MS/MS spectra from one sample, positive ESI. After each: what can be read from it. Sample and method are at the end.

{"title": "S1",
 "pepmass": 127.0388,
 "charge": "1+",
 "data": [[81.0336, 357, "C5H5O+ (loss of CH2O2)"], [81.0699, 44], [84.9598, 108], [85.9632, 56], [99.0438, 38], [102.9701, 38], [109.0283, 1000, "C6H5O2+ (loss of H2O)"], [127.0389, 499, "C6H7O3+ precursor"]]}
Call: Composition C6H7O3+; not identified further. Estimated probability 1.00. Eluted at 1.5 min.

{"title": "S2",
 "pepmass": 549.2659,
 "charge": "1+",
 "data": [[86.0965, 66, "C5H12N+"], [116.0704, 60, "C5H10NO2+"], [136.0756, 1000, "C8H10NO+"], [197.1281, 54, "C10H17N2O2+"], [205.0971, 73, "C11H13N2O2+"], [221.0924, 58, "C11H13N2O3+"], [223.1074, 199, "C11H15N2O3+"], [225.1237, 56, "C11H17N2O3+"], [238.1183, 65, "C11H16N3O3+"], [251.1019, 50, "C12H15N2O4+"], [312.1550, 63, "C14H22N3O5+"], [429.2131, 69, "C22H29N4O5+"], [447.2247, 43], [457.2076, 58, "C23H29N4O6+ (loss of C2H8N2O2)"]]}
Call: Likely formula C25H36N6O8 ([M+H]+, ion C25H37N6O8+). Likely class: Polypeptides. Estimated probability 0.90. Eluted at 2.0 min.

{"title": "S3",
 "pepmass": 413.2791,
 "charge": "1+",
 "data": [[84.0809, 192, "C5H10N+"], [86.0964, 114, "C5H12N+"], [90.9765, 19], [163.1118, 58, "C11H15O+"], [206.7770, 11], [211.2050, 12, "C14H27O+"], [219.1703, 15, "C10H23N2O3+"], [227.0697, 15, "C14H11O3+"], [229.0854, 197, "C14H13O3+"], [251.2110, 21, "C15H27N2O+"], [271.1322, 25, "C17H19O3+"], [311.1637, 12, "C20H23O3+"], [328.1892, 185, "C20H26NO3+ (loss of C5H11N)"], [342.8251, 12], [355.0436, 166], [367.0357, 17], [396.2551, 128], [413.2793, 1000, "C25H37N2O3+ precursor"]]}
Call: Tentative composition C25H37N2O3+. Estimated probability 0.76. Eluted at 2.9 min.

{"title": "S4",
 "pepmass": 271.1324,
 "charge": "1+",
 "data": [[121.0284, 1000, "C7H5O2+"], [177.0905, 38], [229.0858, 122, "C14H13O3+ (loss of C3H6)"], [271.1325, 444, "C17H19O3+ precursor"]]}
Call: Composition C17H19O3+; not identified further. Likely class: Benzene and substituted derivatives. Estimated probability 0.99. Eluted at 3.8 min.

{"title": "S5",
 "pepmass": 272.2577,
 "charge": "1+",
 "data": [[81.0700, 56, "C6H9+"], [83.0857, 51, "C6H11+"], [85.1011, 123, "C6H13+"], [88.8869, 25], [95.0855, 246, "C7H11+"], [109.1011, 50, "C8H13+"], [186.9906, 28], [211.2064, 37, "C14H27O+ (loss of C2H7NO)"], [254.2472, 281, "C16H32NO+ (loss of H2O)"], [255.2316, 567, "C16H31O2+ (loss of NH3)"], [272.2580, 1000, "C16H34NO2+ precursor"]]}
Call: Formula C16H33NO2, ion [M+H]+. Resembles Myristoyl Ethanolamide (CCCCCCCCCCCCCC(=O)NCCO) but not peak for peak; possibly an isomer. Lipid shorthand: NAE 14:0. Branching and double-bond position are not determined by this spectrum. (Organic nitrogen compounds > Organonitrogen compounds). Eluted at 5.2 min.

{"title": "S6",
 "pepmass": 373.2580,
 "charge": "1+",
 "data": [[81.0336, 1000, "C5H5O+"], [81.0699, 338, "C6H9+"], [83.0855, 169, "C6H11+"], [85.0285, 463, "C4H5O2+"], [85.1012, 361, "C6H13+"], [90.9766, 245], [95.0855, 692, "C7H11+"], [97.0282, 285, "C5H5O2+"], [97.1012, 229, "C7H13+"], [99.0440, 202, "C5H7O2+"], [109.0284, 871, "C6H5O2+"], [109.1012, 440, "C8H13+"], [111.1167, 182, "C8H15+"], [123.1166, 227, "C9H15+"], [127.0388, 715, "C6H7O3+"], [154.0774, 369, "C12H10+•"], [211.2057, 679, "C14H27O+"], [355.2478, 849, "C20H35O5+ (loss of H2O)"]]}
Call: Composition C20H37O6+; not identified further. Estimated probability 0.99. Eluted at 5.8 min.

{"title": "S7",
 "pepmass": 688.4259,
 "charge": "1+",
 "data": [[81.0335, 231, "C5H5O+"], [81.0699, 150, "C6H9+"], [83.0856, 150, "C6H11+"], [85.0284, 167, "C4H5O2+"], [85.1013, 140, "C6H13+"], [95.0855, 230, "C7H11+"], [97.0283, 410, "C5H5O2+"], [97.1013, 89, "C7H13+"], [99.0439, 86, "C5H7O2+"], [109.0284, 371, "C6H5O2+"], [109.1011, 172, "C8H13+"], [123.1167, 111, "C9H15+"], [127.0388, 595, "C6H7O3+"], [145.0493, 206, "C6H9O4+"], [239.2368, 607, "C16H31O+"], [365.2687, 137, "C22H37O4+"], [383.2789, 1000, "C22H39O5+"], [401.2894, 343, "C22H41O6+"]]}
Call: Composition C35H62NO12+; not identified further. Estimated probability 0.90. Eluted at 6.3 min.

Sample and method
Species: Homo sapiens
Instrument: Q Exactive
Preparation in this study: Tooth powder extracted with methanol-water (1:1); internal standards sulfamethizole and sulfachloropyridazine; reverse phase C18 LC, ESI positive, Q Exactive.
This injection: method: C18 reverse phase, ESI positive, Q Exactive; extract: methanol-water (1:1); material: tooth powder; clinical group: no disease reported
Dataset: phase2 1000 teeth
